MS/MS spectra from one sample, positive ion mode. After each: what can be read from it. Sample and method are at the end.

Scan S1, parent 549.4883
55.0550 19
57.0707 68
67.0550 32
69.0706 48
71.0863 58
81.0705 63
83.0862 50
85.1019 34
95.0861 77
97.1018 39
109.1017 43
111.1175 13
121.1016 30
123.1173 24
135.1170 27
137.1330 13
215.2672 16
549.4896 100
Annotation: Ion formula C35H65O4+; adduct and structure open. Estimated probability 1.00. Eluted at 914 s.
Peak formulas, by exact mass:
  549.4896: C35H65O4+ precursor
  137.1330: C10H17+
  135.1170: C10H15+
  123.1173: C9H15+
  121.1016: C9H13+
  111.1175: C8H15+
  109.1017: C8H13+
  97.1018: C7H13+
  95.0861: C7H11+
  85.1019: C6H13+
  83.0862: C6H11+
  81.0705: C6H9+
  71.0863: C5H11+
  69.0706: C5H9+
  67.0550: C5H7+
  57.0707: C4H9+
  55.0550: C4H7+

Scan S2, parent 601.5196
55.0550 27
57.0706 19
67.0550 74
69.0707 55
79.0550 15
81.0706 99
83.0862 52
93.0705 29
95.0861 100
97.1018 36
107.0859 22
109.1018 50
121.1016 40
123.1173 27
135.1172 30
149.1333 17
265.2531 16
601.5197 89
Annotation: Ion formula C39H69O4+; adduct and structure open. Estimated probability 0.99. Eluted at 916 s.
Peak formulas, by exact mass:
  601.5197: C39H69O4+ precursor
  265.2531: C18H33O+
  149.1333: C11H17+
  135.1172: C10H15+
  123.1173: C9H15+
  121.1016: C9H13+
  109.1018: C8H13+
  107.0859: C8H11+
  97.1018: C7H13+
  95.0861: C7H11+
  93.0705: C7H9+
  83.0862: C6H11+
  81.0706: C6H9+
  79.0550: C6H7+
  69.0707: C5H9+
  67.0550: C5H7+
  57.0706: C4H9+
  55.0550: C4H7+

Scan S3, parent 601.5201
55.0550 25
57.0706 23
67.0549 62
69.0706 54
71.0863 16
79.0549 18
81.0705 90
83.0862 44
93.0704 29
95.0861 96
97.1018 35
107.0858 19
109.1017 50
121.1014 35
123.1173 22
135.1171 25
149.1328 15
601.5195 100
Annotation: Ion formula C39H69O4+; adduct and structure open. Class: Glycerolipids. Estimated probability 0.99. Eluted at 928 s.
Peak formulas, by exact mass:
  601.5195: C39H69O4+ precursor
  149.1328: C11H17+
  135.1171: C10H15+
  123.1173: C9H15+
  121.1014: C9H13+
  109.1017: C8H13+
  107.0858: C8H11+
  97.1018: C7H13+
  95.0861: C7H11+
  93.0704: C7H9+
  83.0862: C6H11+
  81.0705: C6H9+
  79.0549: C6H7+
  71.0863: C5H11+
  69.0706: C5H9+
  67.0549: C5H7+
  57.0706: C4H9+
  55.0550: C4H7+

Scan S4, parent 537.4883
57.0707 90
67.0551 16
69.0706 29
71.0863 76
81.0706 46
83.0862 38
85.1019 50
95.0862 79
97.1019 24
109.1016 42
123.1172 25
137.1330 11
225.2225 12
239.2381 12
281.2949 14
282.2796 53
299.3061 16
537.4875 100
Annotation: Ion formula C34H65O4+; adduct and structure open. Estimated probability 1.00. Eluted at 914 s.
Peak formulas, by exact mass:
  537.4875: C34H65O4+ precursor
  239.2381: C16H31O+
  225.2225: C15H29O+
  137.1330: C10H17+
  123.1172: C9H15+
  109.1016: C8H13+
  97.1019: C7H13+
  95.0862: C7H11+
  85.1019: C6H13+
  83.0862: C6H11+
  81.0706: C6H9+
  71.0863: C5H11+
  69.0706: C5H9+
  67.0551: C5H7+
  57.0707: C4H9+

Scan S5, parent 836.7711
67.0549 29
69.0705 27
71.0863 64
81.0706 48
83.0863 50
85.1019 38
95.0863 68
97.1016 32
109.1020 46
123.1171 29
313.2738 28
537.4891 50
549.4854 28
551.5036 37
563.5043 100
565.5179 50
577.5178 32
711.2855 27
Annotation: Level 3: TG 49:1 | C52H98O6 | [M+NH4]+. Eluted at 912 s.
Peak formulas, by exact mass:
  563.5043: C36H67O4+
  551.5036: C35H67O4+
  537.4891: C34H65O4+
  123.1171: C9H15+
  109.1020: C8H13+
  97.1016: C7H13+
  95.0863: C7H11+
  85.1019: C6H13+
  83.0863: C6H11+
  81.0706: C6H9+
  71.0863: C5H11+
  69.0705: C5H9+
  67.0549: C5H7+

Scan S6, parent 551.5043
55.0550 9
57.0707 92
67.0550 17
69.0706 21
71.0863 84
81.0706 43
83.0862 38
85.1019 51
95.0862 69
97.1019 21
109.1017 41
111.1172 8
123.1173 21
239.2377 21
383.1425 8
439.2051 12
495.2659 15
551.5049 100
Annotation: Ion formula C35H67O4+; adduct and structure open. Estimated probability 1.00. Eluted at 926 s.
Peak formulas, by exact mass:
  551.5049: C35H67O4+ precursor
  239.2377: C16H31O+
  123.1173: C9H15+
  111.1172: C8H15+
  109.1017: C8H13+
  97.1019: C7H13+
  95.0862: C7H11+
  85.1019: C6H13+
  83.0862: C6H11+
  81.0706: C6H9+
  71.0863: C5H11+
  69.0706: C5H9+
  67.0550: C5H7+
  57.0707: C4H9+
  55.0550: C4H7+

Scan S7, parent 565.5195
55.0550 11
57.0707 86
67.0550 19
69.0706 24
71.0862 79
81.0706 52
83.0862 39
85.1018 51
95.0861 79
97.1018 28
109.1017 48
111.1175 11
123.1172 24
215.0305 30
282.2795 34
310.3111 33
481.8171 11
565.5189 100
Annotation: Ion formula probably C36H69O4+. Eluted at 915 s.
Peak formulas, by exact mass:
  565.5189: C36H69O4+ precursor
  123.1172: C9H15+
  111.1175: C8H15+
  109.1017: C8H13+
  97.1018: C7H13+
  95.0861: C7H11+
  85.1018: C6H13+
  83.0862: C6H11+
  81.0706: C6H9+
  71.0862: C5H11+
  69.0706: C5H9+
  67.0550: C5H7+
  57.0707: C4H9+
  55.0550: C4H7+

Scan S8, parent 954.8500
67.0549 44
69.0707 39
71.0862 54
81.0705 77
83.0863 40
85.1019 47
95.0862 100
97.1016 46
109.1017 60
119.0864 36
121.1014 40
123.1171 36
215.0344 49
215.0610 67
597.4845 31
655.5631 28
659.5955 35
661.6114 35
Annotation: Ion formula C61H112NO6+; adduct and structure open. Class: Glycerolipids. Estimated probability 0.99. Eluted at 930 s.
Peak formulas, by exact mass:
  215.0344: C12H7O4+
  123.1171: C9H15+
  121.1014: C9H13+
  119.0864: C9H11+
  109.1017: C8H13+
  97.1016: C7H13+
  95.0862: C7H11+
  85.1019: C6H13+
  83.0863: C6H11+
  81.0705: C6H9+
  71.0862: C5H11+
  69.0707: C5H9+
  67.0549: C5H7+

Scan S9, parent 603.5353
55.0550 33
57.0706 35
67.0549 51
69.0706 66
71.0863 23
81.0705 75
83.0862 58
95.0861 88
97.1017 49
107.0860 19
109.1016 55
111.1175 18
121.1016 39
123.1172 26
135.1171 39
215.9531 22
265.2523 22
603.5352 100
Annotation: Likely formula C39H72O5 ([M+H-H2O]+, ion C39H71O4+). Estimated probability 0.94. Eluted at 941 s.
Peak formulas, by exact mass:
  603.5352: C39H71O4+ precursor
  135.1171: C10H15+
  123.1172: C9H15+
  121.1016: C9H13+
  111.1175: C8H15+
  109.1016: C8H13+
  107.0860: C8H11+
  97.1017: C7H13+
  95.0861: C7H11+
  83.0862: C6H11+
  81.0705: C6H9+
  71.0863: C5H11+
  69.0706: C5H9+
  67.0549: C5H7+
  57.0706: C4H9+
  55.0550: C4H7+

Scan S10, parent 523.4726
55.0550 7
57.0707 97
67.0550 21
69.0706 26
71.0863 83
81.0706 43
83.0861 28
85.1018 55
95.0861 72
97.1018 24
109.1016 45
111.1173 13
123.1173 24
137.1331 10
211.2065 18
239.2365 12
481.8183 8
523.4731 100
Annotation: Ion formula C33H63O4+; adduct and structure open. Class: Glycerolipids. Estimated probability 1.00. Eluted at 916 s.
Peak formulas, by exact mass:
  523.4731: C33H63O4+ precursor
  211.2065: C14H27O+
  137.1331: C10H17+
  123.1173: C9H15+
  111.1173: C8H15+
  109.1016: C8H13+
  97.1018: C7H13+
  95.0861: C7H11+
  85.1018: C6H13+
  83.0861: C6H11+
  81.0706: C6H9+
  71.0863: C5H11+
  69.0706: C5H9+
  67.0550: C5H7+
  57.0707: C4H9+
  55.0550: C4H7+

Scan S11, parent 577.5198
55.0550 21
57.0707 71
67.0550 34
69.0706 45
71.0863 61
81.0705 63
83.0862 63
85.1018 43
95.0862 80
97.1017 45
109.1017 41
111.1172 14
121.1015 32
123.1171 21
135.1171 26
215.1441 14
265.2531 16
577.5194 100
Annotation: Ion formula C37H69O4+; adduct and structure open. Estimated probability 1.00. Eluted at 923 s.
Peak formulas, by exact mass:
  577.5194: C37H69O4+ precursor
  265.2531: C18H33O+
  215.1441: C15H19O+
  135.1171: C10H15+
  123.1171: C9H15+
  121.1015: C9H13+
  111.1172: C8H15+
  109.1017: C8H13+
  97.1017: C7H13+
  95.0862: C7H11+
  85.1018: C6H13+
  83.0862: C6H11+
  81.0705: C6H9+
  71.0863: C5H11+
  69.0706: C5H9+
  67.0550: C5H7+
  57.0707: C4H9+
  55.0550: C4H7+

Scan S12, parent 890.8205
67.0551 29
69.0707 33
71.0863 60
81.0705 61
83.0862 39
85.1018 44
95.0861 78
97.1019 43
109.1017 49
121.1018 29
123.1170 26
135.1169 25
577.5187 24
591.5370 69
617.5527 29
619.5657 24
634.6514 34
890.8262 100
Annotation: Ion formula C56H108NO6+; adduct and structure open. Estimated probability 1.00. Eluted at 935 s.
Peak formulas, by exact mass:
  890.8262: C56H108NO6+ precursor
  634.6514: C42H84NO2+
  617.5527: C40H73O4+
  591.5370: C38H71O4+
  135.1169: C10H15+
  123.1170: C9H15+
  121.1018: C9H13+
  109.1017: C8H13+
  97.1019: C7H13+
  95.0861: C7H11+
  85.1018: C6H13+
  83.0862: C6H11+
  81.0705: C6H9+
  71.0863: C5H11+
  69.0707: C5H9+
  67.0551: C5H7+

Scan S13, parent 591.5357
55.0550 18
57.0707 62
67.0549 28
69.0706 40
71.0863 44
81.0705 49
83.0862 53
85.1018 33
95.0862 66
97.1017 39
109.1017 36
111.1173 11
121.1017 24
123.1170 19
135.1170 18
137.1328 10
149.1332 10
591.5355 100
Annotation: Ion formula C38H71O4+; adduct and structure open. Estimated probability 1.00. Eluted at 931 s.
Peak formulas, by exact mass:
  591.5355: C38H71O4+ precursor
  149.1332: C11H17+
  137.1328: C10H17+
  135.1170: C10H15+
  123.1170: C9H15+
  121.1017: C9H13+
  111.1173: C8H15+
  109.1017: C8H13+
  97.1017: C7H13+
  95.0862: C7H11+
  85.1018: C6H13+
  83.0862: C6H11+
  81.0705: C6H9+
  71.0863: C5H11+
  69.0706: C5H9+
  67.0549: C5H7+
  57.0707: C4H9+
  55.0550: C4H7+

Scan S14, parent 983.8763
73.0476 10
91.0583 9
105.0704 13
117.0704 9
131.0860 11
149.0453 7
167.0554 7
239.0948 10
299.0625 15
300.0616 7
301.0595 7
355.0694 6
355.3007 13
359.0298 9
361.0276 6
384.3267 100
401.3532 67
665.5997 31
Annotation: Ion formula C62H115N2O6+; adduct and structure open. Another ion of the same compound would help confirm this. Estimated probability 0.94. Eluted at 924 s.
Peak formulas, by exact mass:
  665.5997: C44H77N2O2+
  401.3532: C26H45N2O+
  384.3267: C26H42NO+
  355.3007: C25H39O+
  167.0554: C5H11O6+
  149.0453: C5H9O5+
  131.0860: C10H11+
  117.0704: C9H9+
  105.0704: C8H9+

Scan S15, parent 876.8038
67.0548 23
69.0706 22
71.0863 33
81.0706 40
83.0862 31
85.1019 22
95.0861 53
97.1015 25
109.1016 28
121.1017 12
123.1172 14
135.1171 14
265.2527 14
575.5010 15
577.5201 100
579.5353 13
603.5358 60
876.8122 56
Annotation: triacylglycerol; TG 52:2; C55H102O6; [M+NH4]+. Only the total of carbons and double bonds is known. Eluted at 933 s.
Peak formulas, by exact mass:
  876.8122: C55H106NO6+ precursor
  603.5358: C39H71O4+
  579.5353: C37H71O4+
  577.5201: C37H69O4+
  265.2527: C18H33O+
  135.1171: C10H15+
  123.1172: C9H15+
  121.1017: C9H13+
  109.1016: C8H13+
  97.1015: C7H13+
  95.0861: C7H11+
  85.1019: C6H13+
  83.0862: C6H11+
  81.0706: C6H9+
  71.0863: C5H11+
  69.0706: C5H9+
  67.0548: C5H7+

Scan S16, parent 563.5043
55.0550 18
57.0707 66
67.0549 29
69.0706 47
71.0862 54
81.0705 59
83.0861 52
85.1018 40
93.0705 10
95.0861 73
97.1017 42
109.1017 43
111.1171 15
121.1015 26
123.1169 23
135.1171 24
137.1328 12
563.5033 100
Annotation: Ion formula C36H67O4+; adduct and structure open. Estimated probability 0.99. Eluted at 927 s.
Peak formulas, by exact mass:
  563.5033: C36H67O4+ precursor
  137.1328: C10H17+
  135.1171: C10H15+
  123.1169: C9H15+
  121.1015: C9H13+
  111.1171: C8H15+
  109.1017: C8H13+
  97.1017: C7H13+
  95.0861: C7H11+
  93.0705: C7H9+
  85.1018: C6H13+
  83.0861: C6H11+
  81.0705: C6H9+
  71.0862: C5H11+
  69.0706: C5H9+
  67.0549: C5H7+
  57.0707: C4H9+
  55.0550: C4H7+

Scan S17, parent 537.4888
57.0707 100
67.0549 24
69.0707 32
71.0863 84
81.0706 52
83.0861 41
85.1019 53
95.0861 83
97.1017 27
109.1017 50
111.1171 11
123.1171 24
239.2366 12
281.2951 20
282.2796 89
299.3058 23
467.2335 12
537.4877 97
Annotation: Ion formula probably C34H65O4+. Eluted at 926 s.
Peak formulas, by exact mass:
  537.4877: C34H65O4+ precursor
  123.1171: C9H15+
  111.1171: C8H15+
  109.1017: C8H13+
  97.1017: C7H13+
  95.0861: C7H11+
  85.1019: C6H13+
  83.0861: C6H11+
  81.0706: C6H9+
  71.0863: C5H11+
  69.0707: C5H9+
  67.0549: C5H7+
  57.0707: C4H9+

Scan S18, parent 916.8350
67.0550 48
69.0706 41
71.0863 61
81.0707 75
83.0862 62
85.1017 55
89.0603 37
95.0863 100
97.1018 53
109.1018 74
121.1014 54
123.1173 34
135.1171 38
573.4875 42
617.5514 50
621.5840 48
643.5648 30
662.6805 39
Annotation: Ion formula C58H110NO6+; adduct and structure open. Estimated probability 0.99. Eluted at 938 s.
Peak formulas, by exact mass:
  621.5840: C40H77O4+
  617.5514: C40H73O4+
  135.1171: C10H15+
  123.1173: C9H15+
  121.1014: C9H13+
  109.1018: C8H13+
  97.1018: C7H13+
  95.0863: C7H11+
  85.1017: C6H13+
  83.0862: C6H11+
  81.0707: C6H9+
  71.0863: C5H11+
  69.0706: C5H9+
  67.0550: C5H7+

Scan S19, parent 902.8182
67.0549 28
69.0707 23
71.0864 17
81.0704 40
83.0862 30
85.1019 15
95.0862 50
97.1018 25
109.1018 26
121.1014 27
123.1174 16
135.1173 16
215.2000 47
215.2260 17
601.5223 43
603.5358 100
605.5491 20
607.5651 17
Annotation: [M+NH4]+ of TG 54:3, C57H104O6 (rule-based lipid annotation). Sum composition; the individual chains are not resolved. Eluted at 927 s.
Peak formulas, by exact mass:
  603.5358: C39H71O4+
  601.5223: C39H69O4+
  135.1173: C10H15+
  123.1174: C9H15+
  121.1014: C9H13+
  109.1018: C8H13+
  97.1018: C7H13+
  95.0862: C7H11+
  85.1019: C6H13+
  83.0862: C6H11+
  81.0704: C6H9+
  71.0864: C5H11+
  69.0707: C5H9+
  67.0549: C5H7+

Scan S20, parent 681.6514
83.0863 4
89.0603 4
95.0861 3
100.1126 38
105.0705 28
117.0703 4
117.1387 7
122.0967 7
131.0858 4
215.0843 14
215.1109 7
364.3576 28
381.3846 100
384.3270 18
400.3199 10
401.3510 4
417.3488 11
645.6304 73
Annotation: Likely formula C42H84N2O4 ([M+H]+, ion C42H85N2O4+). Estimated probability 0.97. Eluted at 944 s.
Chance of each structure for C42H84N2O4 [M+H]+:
  30% CCCCCCC(O)CCCCCCCCCCC(=O)NCCCCCCNC(=O)CCCCCCCCCCC(O)CCCCCC
  70% none of these
Peak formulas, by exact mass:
  645.6304: C42H81N2O2+ loss of 2 H2O
  381.3846: C24H49N2O+
  364.3576: C24H46NO+
  131.0858: C10H11+
  122.0967: C8H12N+
  117.1387: C6H17N2+
  117.0703: C9H9+
  105.0705: C8H9+
  100.1126: C6H14N+

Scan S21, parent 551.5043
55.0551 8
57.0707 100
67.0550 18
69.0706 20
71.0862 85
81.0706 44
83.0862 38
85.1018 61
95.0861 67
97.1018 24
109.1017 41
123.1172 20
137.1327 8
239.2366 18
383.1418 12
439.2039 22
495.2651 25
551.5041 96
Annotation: Ion formula C35H67O4+; adduct and structure open. Estimated probability 1.00. Eluted at 938 s.
Peak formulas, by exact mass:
  551.5041: C35H67O4+ precursor
  137.1327: C10H17+
  123.1172: C9H15+
  109.1017: C8H13+
  97.1018: C7H13+
  95.0861: C7H11+
  85.1018: C6H13+
  83.0862: C6H11+
  81.0706: C6H9+
  71.0862: C5H11+
  69.0706: C5H9+
  67.0550: C5H7+
  57.0707: C4H9+
  55.0551: C4H7+

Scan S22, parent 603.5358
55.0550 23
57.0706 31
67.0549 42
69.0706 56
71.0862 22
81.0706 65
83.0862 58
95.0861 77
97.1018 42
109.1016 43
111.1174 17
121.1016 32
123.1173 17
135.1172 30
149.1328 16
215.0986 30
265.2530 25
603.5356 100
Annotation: Ion formula C39H71O4+; adduct and structure open. Estimated probability 1.00. Eluted at 928 s.
Peak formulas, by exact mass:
  603.5356: C39H71O4+ precursor
  265.2530: C18H33O+
  149.1328: C11H17+
  135.1172: C10H15+
  123.1173: C9H15+
  121.1016: C9H13+
  111.1174: C8H15+
  109.1016: C8H13+
  97.1018: C7H13+
  95.0861: C7H11+
  83.0862: C6H11+
  81.0706: C6H9+
  71.0862: C5H11+
  69.0706: C5H9+
  67.0549: C5H7+
  57.0706: C4H9+
  55.0550: C4H7+

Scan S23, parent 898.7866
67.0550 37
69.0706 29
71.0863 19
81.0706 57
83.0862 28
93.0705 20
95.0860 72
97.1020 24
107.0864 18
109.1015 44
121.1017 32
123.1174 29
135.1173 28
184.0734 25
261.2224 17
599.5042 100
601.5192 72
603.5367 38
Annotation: Level 3: TG 54:5 | C57H100O6 | [M+NH4]+. Only the total of carbons and double bonds is known. Eluted at 908 s.
Peak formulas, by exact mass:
  603.5367: C39H71O4+
  601.5192: C39H69O4+
  599.5042: C39H67O4+
  261.2224: C18H29O+
  135.1173: C10H15+
  123.1174: C9H15+
  121.1017: C9H13+
  109.1015: C8H13+
  107.0864: C8H11+
  97.1020: C7H13+
  95.0860: C7H11+
  93.0705: C7H9+
  83.0862: C6H11+
  81.0706: C6H9+
  71.0863: C5H11+
  69.0706: C5H9+
  67.0550: C5H7+

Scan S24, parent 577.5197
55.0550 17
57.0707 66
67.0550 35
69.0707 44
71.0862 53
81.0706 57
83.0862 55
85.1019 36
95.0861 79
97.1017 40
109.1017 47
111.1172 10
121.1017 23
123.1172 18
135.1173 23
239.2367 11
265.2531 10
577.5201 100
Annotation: Ion formula C37H69O4+; adduct and structure open. Estimated probability 1.00. Eluted at 911 s.
Peak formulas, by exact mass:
  577.5201: C37H69O4+ precursor
  265.2531: C18H33O+
  135.1173: C10H15+
  123.1172: C9H15+
  121.1017: C9H13+
  111.1172: C8H15+
  109.1017: C8H13+
  97.1017: C7H13+
  95.0861: C7H11+
  85.1019: C6H13+
  83.0862: C6H11+
  81.0706: C6H9+
  71.0862: C5H11+
  69.0707: C5H9+
  67.0550: C5H7+
  57.0707: C4H9+
  55.0550: C4H7+

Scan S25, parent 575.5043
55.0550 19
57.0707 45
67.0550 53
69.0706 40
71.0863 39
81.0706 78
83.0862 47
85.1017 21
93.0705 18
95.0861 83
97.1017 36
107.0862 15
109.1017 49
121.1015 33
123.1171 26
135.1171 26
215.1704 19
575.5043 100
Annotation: Likely formula C37H68O5 ([M+H-H2O]+, ion C37H67O4+). Estimated probability 0.95. Eluted at 926 s.
Peak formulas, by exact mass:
  575.5043: C37H67O4+ precursor
  135.1171: C10H15+
  123.1171: C9H15+
  121.1015: C9H13+
  109.1017: C8H13+
  107.0862: C8H11+
  97.1017: C7H13+
  95.0861: C7H11+
  93.0705: C7H9+
  85.1017: C6H13+
  83.0862: C6H11+
  81.0706: C6H9+
  71.0863: C5H11+
  69.0706: C5H9+
  67.0550: C5H7+
  57.0707: C4H9+
  55.0550: C4H7+

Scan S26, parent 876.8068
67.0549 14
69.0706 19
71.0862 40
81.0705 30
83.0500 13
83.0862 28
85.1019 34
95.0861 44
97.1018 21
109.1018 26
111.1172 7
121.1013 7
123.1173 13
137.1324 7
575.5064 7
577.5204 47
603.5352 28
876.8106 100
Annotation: [M+NH4]+ of TG 52:2, C55H102O6 (rule-based lipid annotation). Sum composition; the individual chains are not resolved. Eluted at 945 s.
Peak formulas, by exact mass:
  876.8106: C55H106NO6+ precursor
  603.5352: C39H71O4+
  577.5204: C37H69O4+
  575.5064: C37H67O4+
  137.1324: C10H17+
  123.1173: C9H15+
  121.1013: C9H13+
  111.1172: C8H15+
  109.1018: C8H13+
  97.1018: C7H13+
  95.0861: C7H11+
  85.1019: C6H13+
  83.0862: C6H11+
  83.0500: C5H7O+
  81.0705: C6H9+
  71.0862: C5H11+
  69.0706: C5H9+
  67.0549: C5H7+

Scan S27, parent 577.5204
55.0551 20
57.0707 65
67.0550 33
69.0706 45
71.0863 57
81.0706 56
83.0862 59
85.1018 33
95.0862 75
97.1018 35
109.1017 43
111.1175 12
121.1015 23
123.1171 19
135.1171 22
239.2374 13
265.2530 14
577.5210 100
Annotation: Ion formula C37H69O4+; adduct and structure open. Estimated probability 1.00. Eluted at 935 s.
Peak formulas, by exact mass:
  577.5210: C37H69O4+ precursor
  265.2530: C18H33O+
  239.2374: C16H31O+
  135.1171: C10H15+
  123.1171: C9H15+
  121.1015: C9H13+
  111.1175: C8H15+
  109.1017: C8H13+
  97.1018: C7H13+
  95.0862: C7H11+
  85.1018: C6H13+
  83.0862: C6H11+
  81.0706: C6H9+
  71.0863: C5H11+
  69.0706: C5H9+
  67.0550: C5H7+
  57.0707: C4H9+
  55.0551: C4H7+

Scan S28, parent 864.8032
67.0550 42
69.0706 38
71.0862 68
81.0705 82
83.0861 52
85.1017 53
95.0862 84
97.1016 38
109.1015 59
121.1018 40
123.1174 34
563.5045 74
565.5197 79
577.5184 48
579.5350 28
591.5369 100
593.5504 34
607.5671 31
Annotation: Ion formula C54H106NO6+; adduct and structure open. Class: Glycerolipids. Estimated probability 1.00. Eluted at 937 s.
Peak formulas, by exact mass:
  607.5671: C39H75O4+
  591.5369: C38H71O4+
  579.5350: C37H71O4+
  565.5197: C36H69O4+
  563.5045: C36H67O4+
  123.1174: C9H15+
  121.1018: C9H13+
  109.1015: C8H13+
  97.1016: C7H13+
  95.0862: C7H11+
  85.1017: C6H13+
  83.0861: C6H11+
  81.0705: C6H9+
  71.0862: C5H11+
  69.0706: C5H9+
  67.0550: C5H7+

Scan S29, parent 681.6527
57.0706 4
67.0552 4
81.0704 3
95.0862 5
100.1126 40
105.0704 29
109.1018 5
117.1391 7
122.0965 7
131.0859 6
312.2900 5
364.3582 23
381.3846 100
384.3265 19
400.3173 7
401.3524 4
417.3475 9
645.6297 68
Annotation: Likely formula C42H84N2O4 ([M+H]+, ion C42H85N2O4+). Estimated probability 0.97. Eluted at 931 s.
Chance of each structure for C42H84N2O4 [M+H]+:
  30% CCCCCCC(O)CCCCCCCCCCC(=O)NCCCCCCNC(=O)CCCCCCCCCCC(O)CCCCCC
  70% none of these
Peak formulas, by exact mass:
  645.6297: C42H81N2O2+ loss of 2 H2O
  381.3846: C24H49N2O+
  364.3582: C24H46NO+
  312.2900: C19H38NO2+
  131.0859: C10H11+
  122.0965: C8H12N+
  117.1391: C6H17N2+
  109.1018: C8H13+
  105.0704: C8H9+
  100.1126: C6H14N+
  95.0862: C7H11+
  67.0552: C5H7+

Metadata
Source: Danio rerio
MS platform: Thermo Q Exactive HF-X Orbitrap
Preparation in this study: Whole zebrafish (4 weeks) homogenized in MTBE/methanol/water; upper phase dried, reconstituted in IPA. Reversed-phase C18 UPLC, Q Exactive, positive/negative switching, data-dependent MS/MS; LipidSearch.
Genotype: tango2 mutant
Method: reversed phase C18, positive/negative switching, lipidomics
Time: 4 weeks
Material: muscle
This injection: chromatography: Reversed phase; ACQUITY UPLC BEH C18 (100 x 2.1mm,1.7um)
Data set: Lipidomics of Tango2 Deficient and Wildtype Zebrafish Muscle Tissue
